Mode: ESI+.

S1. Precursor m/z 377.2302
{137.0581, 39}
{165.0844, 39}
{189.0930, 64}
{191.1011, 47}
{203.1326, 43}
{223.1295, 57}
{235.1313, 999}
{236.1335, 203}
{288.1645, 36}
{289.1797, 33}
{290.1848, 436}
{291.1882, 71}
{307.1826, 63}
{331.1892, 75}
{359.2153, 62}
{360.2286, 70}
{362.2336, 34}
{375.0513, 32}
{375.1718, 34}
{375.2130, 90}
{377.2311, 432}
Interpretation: C20H34NaO5+; most likely C20H34O5 as [M+Na]+. No structure assigned. Retention 269 s.

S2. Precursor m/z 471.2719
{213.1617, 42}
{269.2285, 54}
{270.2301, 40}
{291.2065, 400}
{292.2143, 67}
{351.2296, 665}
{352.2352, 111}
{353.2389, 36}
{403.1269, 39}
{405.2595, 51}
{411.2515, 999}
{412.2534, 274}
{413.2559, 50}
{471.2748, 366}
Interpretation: C26H40NaO6+; most likely C26H40O6 as [M+Na]+. No structure assigned. Retention 437 s.
Candidates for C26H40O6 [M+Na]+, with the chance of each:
CC(=O)OC1CC=C(C)CCC2CC(OC(C)=O)C(C)(CCC=C1C)CC2(C)OC(C)=O: 8%
CC(=O)OC1C=C(C)CC(OC(C)=O)C2C(C(C)(C)OC(C)=O)CCC2(C)C=CC(C)C1 (in silico): 4%
CC(=O)OC1CC(C)(OC(C)=O)C=CCC(C)C=CC2(C)CCC(C(C)(C)OC(C)=O)C12: 4%
CC(=O)OC1C=C(C)CCC(C(C)(C)OC(C)=O)CC=C(C)CC(OC(C)=O)C=C(C)C1 (in silico): 4%
not listed: 80%

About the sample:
Organism or sample type: Cyanobacteria
MS platform: maXis
Study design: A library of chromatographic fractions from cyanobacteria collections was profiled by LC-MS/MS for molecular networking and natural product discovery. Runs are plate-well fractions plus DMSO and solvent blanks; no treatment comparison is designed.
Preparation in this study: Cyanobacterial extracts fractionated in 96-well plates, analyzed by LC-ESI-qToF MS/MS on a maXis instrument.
Sample: method: LC-ESI-qToF MS/MS, maXis
Study: Cyanobacteria
Repository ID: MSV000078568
